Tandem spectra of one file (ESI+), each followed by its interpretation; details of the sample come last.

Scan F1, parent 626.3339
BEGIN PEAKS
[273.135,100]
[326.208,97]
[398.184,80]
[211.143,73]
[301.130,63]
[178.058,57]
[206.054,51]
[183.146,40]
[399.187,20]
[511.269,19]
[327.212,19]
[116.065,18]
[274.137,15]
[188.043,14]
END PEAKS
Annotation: Likely formula C31H43N7O7 ([M+H]+, ion C31H44N7O7+). Estimated probability 0.96. Retention 189 s.
Peaks: 398.184: C20H24N5O4+ | 273.135: C14H17N4O2+ | 211.143: C11H19N2O2+

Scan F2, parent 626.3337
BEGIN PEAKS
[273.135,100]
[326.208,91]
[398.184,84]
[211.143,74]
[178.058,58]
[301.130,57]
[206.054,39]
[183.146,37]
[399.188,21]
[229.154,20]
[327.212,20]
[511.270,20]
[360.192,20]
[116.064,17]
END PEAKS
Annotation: Likely formula C31H43N7O7 ([M+H]+, ion C31H44N7O7+). Class: Carboxylic acids and derivatives. Estimated probability 0.95. Retention 188 s.
Peaks: 398.184: C20H24N5O4+ | 229.154: C11H21N2O3+ | 211.143: C11H19N2O2+

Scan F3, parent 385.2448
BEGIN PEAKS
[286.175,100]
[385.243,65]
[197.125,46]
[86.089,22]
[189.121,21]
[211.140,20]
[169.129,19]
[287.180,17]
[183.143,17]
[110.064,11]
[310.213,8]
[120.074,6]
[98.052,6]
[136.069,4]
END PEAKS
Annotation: Likely formula C18H32N4O5 ([M+H]+, ion C18H33N4O5+). Estimated probability 0.96. Retention 122 s.
Peaks: 385.243: precursor | 286.175: C13H24N3O4+ | 211.140: C6H19N4O4+ | 197.125: C5H17N4O4+ | 189.121: C8H17N2O3+
Chance of each structure for C18H32N4O5 [M+H]+: CC(C)CC(NC(=O)C1CCCN1C(=O)C(N)C(C)C)C(=O)NCC(=O)O (in silico) 0.07 | CCC(C)C(NC(=O)C1CCCN1C(=O)C(N)C(C)C)C(=O)NCC(=O)O (in silico) 0.04 | not listed 0.89

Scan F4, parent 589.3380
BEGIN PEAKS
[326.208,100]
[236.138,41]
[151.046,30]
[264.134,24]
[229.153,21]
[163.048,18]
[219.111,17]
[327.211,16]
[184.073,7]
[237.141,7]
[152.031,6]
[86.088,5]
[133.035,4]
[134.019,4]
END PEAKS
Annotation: Likely formula C29H44N6O7 ([M+H]+, ion C29H45N6O7+). Estimated probability 0.93. Retention 181 s.
Peaks: 264.134: C13H18N3O3+ | 236.138: C12H18N3O2+ | 229.153: C11H21N2O3+

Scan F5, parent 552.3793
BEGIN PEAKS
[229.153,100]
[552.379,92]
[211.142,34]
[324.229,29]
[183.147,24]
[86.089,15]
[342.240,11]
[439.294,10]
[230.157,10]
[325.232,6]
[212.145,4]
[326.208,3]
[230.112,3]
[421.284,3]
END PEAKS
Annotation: Likely formula C28H49N5O6 ([M+H]+, ion C28H50N5O6+). Estimated probability 0.95. Retention 167 s.
Peaks: 552.379: precursor | 439.294: C27H39N2O3+ | 229.153: C11H21N2O3+ | 211.142: C11H19N2O2+
Chance of each structure for C28H49N5O6 [M+H]+: CC(C)CC(N)C(=O)N1CCCC1C(=O)NC(CC(C)C)C(=O)N1CCCC1C(=O)NC(CC(C)C)C(=O)O 0.33 | CCC(C)C(N)C(=O)N1CCCC1C(=O)NC(C(=O)N1CCCC1C(=O)NC(C(=O)O)C(C)CC)C(C)CC (in silico) 0.10 | not listed 0.57

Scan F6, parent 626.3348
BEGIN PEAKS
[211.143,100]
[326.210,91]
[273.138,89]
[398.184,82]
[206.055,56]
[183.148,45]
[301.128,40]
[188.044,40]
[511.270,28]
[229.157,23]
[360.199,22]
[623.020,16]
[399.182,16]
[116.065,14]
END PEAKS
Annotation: Likely formula C31H43N7O7 ([M+H]+, ion C31H44N7O7+). Estimated probability 0.91. Retention 200 s.
Peaks: 211.143: C11H19N2O2+ | 206.055: C9H8N3O3+ | 183.148: C10H19N2O+

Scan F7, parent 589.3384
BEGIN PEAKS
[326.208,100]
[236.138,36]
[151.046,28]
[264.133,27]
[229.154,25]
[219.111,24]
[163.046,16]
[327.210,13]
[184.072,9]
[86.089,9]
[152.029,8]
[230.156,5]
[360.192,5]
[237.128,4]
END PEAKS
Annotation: Likely formula C29H44N6O7 ([M+H]+, ion C29H45N6O7+). Estimated probability 0.93. Retention 182 s.
Peaks: 360.192: C19H26N3O4+ | 264.133: C13H18N3O3+ | 237.128: C17H17O+ | 236.138: C12H18N3O2+ | 229.154: C11H21N2O3+ | 184.072: C7H10N3O3+

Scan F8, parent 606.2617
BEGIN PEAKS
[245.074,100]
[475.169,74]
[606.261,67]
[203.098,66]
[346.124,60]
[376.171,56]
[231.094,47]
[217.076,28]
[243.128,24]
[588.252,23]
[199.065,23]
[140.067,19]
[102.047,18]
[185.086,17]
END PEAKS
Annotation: Likely formula C24H39N5O13 ([M+H]+, ion C24H40N5O13+). Estimated probability 0.97. Retention 109 s.
Peaks: 606.261: precursor | 588.252: C24H38N5O12+ | 376.171: C15H26N3O8+ | 346.124: C13H20N3O8+ | 243.128: C6H19N4O6+ | 231.094: C4H15N4O7+ | 102.047: C8H6+•

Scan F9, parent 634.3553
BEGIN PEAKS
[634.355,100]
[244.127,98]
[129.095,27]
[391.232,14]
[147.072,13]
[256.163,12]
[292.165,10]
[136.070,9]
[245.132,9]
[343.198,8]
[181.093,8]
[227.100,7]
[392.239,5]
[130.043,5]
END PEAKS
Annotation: Likely formula C30H47N7O8 ([M+H]+, ion C30H48N7O8+). Estimated probability 0.91. Retention 99 s.
Peaks: 634.355: precursor | 343.198: C15H27N4O5+ | 292.165: C15H22N3O3+ | 256.163: C7H22N5O5+ | 181.093: C4H13N4O4+
Chance of each structure for C30H47N7O8 [M+H]+: CC(C)C(NC(=O)C(CCCCN)NC(=O)C(N)Cc1ccc(O)cc1)C(=O)N1CCCC1C(=O)NC(CCC(N)=O)C(=O)O (in silico) 0.21 | CC(C)C(NC(=O)C(Cc1ccc(O)cc1)NC(=O)C(N)CCCCN)C(=O)N1CCCC1C(=O)NC(CCC(N)=O)C(=O)O (in silico) 0.04 | not listed 0.75

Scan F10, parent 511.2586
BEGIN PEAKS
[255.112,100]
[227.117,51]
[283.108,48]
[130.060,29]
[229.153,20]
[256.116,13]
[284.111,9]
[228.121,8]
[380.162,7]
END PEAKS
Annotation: Likely formula C27H34N4O6 ([M+H]+, ion C27H35N4O6+). Estimated probability 0.96. Retention 181 s.
Peaks: 283.108: C16H15N2O3+ | 255.112: C15H15N2O2+ | 229.153: C11H21N2O3+ | 227.117: C14H15N2O+ | 130.060: C4H8N3O2+

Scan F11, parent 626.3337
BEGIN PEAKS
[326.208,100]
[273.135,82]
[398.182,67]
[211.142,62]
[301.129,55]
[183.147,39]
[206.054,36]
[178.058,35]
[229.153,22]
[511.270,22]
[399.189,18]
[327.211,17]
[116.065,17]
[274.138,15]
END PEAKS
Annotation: Likely formula C31H43N7O7 ([M+H]+, ion C31H44N7O7+). Estimated probability 0.96. Retention 190 s.
Peaks: 398.182: C20H24N5O4+ | 229.153: C11H21N2O3+

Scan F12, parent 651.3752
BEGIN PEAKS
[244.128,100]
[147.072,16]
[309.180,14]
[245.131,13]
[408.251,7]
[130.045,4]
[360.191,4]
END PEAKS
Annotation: Likely formula C31H50N6O9 ([M+H]+, ion C31H51N6O9+). Estimated probability 0.91. Retention 183 s.
Peaks: 244.128: C10H18N3O4+

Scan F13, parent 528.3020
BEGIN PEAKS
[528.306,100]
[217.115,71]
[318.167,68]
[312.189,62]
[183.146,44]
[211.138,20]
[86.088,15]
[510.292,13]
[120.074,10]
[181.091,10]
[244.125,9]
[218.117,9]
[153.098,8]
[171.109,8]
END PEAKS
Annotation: Likely formula C24H41N5O8 ([M+H]+, ion C24H42N5O8+). Estimated probability 0.91. Retention 101 s.
Peaks: 528.306: precursor | 510.292: C24H40N5O7+ | 312.189: C15H26N3O4+ | 244.125: C5H18N5O6+ | 211.138: C6H19N4O4+
Chance of each structure for C24H41N5O8 [M+H]+: CCC(C)C(NC(=O)C1CCCN1)C(=O)NC(C(=O)N1CCCC1C(=O)NC(C(=O)O)C(C)O)C(C)O (in silico) 0.08 | CC(C)CC(NC(=O)C1CCCN1)C(=O)NC(C(=O)N1CCCC1C(=O)NC(C(=O)O)C(C)O)C(C)O (in silico) 0.05 | not listed 0.87

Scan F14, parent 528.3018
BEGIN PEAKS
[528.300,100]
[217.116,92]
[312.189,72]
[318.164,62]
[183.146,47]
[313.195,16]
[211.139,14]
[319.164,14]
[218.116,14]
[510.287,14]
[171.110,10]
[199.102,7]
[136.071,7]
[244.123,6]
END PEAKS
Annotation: Likely formula C24H41N5O8 ([M+H]+, ion C24H42N5O8+). Estimated probability 0.94. Retention 99 s.
Peaks: 528.300: precursor | 510.287: C24H40N5O7+ | 319.164: C17H23N2O4+ | 318.164: C13H24N3O6+ | 244.123: C5H18N5O6+ | 218.116: C13H16NO2+ | 211.139: C6H19N4O4+ | 199.102: C4H15N4O5+ | 136.071: C3H10N3O3+
Chance of each structure for C24H41N5O8 [M+H]+: CC(C)CC(NC(=O)C1CCCN1)C(=O)NC(C(=O)N1CCCC1C(=O)NC(C(=O)O)C(C)O)C(C)O (in silico) 0.13 | CCC(C)C(NC(=O)C1CCCN1)C(=O)NC(C(=O)N1CCCC1C(=O)NC(C(=O)O)C(C)O)C(C)O (in silico) 0.05 | not listed 0.82

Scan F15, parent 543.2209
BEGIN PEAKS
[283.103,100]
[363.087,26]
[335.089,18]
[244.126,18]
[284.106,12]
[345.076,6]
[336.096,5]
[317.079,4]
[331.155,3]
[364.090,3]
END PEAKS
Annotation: The ion is C28H32N4NaO6+. Estimated probability 0.98. Retention 94 s.
Peaks: 363.087: C21H15O6+ | 345.076: C21H13O5+ | 244.126: C8H19N3NaO4+

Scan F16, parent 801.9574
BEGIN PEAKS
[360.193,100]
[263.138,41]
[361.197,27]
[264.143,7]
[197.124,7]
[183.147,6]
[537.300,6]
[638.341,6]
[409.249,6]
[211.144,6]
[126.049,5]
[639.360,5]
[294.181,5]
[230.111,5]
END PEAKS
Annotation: Not annotated. Retention 188 s.

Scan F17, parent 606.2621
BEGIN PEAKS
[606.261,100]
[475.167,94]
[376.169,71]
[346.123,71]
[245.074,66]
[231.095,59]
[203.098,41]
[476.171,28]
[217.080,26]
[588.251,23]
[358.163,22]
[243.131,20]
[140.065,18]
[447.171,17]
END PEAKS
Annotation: Likely formula C24H39N5O13 ([M+H]+, ion C24H40N5O13+). Estimated probability 0.98. Retention 108 s.
Peaks: 606.261: precursor | 588.251: C24H38N5O12+ | 447.171: C17H27N4O10+ | 358.163: C17H26O8+• | 346.123: C13H20N3O8+ | 243.131: C9H17N5O3+• | 231.095: C4H15N4O7+ | 217.080: C8H13N2O5+

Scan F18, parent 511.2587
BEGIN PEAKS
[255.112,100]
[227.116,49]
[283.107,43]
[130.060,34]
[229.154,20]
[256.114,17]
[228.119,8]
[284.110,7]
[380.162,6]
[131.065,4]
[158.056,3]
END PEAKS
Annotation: Likely formula C27H34N4O6 ([M+H]+, ion C27H35N4O6+). Estimated probability 0.95. Retention 180 s.
Peaks: 283.107: C16H15N2O3+ | 255.112: C15H15N2O2+ | 229.154: C11H21N2O3+ | 227.116: C14H15N2O+ | 130.060: C4H8N3O2+

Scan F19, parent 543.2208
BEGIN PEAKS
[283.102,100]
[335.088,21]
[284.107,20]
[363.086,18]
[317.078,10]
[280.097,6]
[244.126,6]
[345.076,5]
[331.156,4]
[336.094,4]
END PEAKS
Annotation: The ion is C28H32N4NaO6+. Estimated probability 0.98. Retention 93 s.
Peaks: 345.076: C21H13O5+ | 280.097: C17H14NO3+ | 244.126: C8H19N3NaO4+

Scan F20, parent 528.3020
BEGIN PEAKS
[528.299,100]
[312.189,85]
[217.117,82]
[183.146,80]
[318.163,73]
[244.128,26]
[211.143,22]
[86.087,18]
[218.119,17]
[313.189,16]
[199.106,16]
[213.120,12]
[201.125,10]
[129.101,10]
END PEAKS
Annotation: Likely formula C24H41N5O8 ([M+H]+, ion C24H42N5O8+). Estimated probability 0.92. Retention 101 s.
Peaks: 528.299: precursor | 313.189: C16H27NO5+• | 312.189: C15H26N3O4+ | 244.128: C10H18N3O4+ | 217.117: C9H17N2O4+ | 213.120: C5H17N4O5+ | 211.143: C11H19N2O2+ | 201.125: C12H15N3+• | 129.101: C6H13N2O+
Chance of each structure for C24H41N5O8 [M+H]+: CCC(C)C(NC(=O)C1CCCN1)C(=O)NC(C(=O)N1CCCC1C(=O)NC(C(=O)O)C(C)O)C(C)O (in silico) 0.08 | CC(C)CC(NC(=O)C1CCCN1)C(=O)NC(C(=O)N1CCCC1C(=O)NC(C(=O)O)C(C)O)C(C)O (in silico) 0.05 | not listed 0.87

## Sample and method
Source given for the study: Homo sapiens
MS platform: maXis
Strain: Bacillus smithii 7 3 47FAA
Medium: tryptic soy broth
Setting: aerobic
Material: culture supernatant
Method: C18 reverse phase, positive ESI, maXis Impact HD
Extract: SPE, 100% methanol elution
Study: HMP cultures full set
Keywords: bacteria, cultures, gut
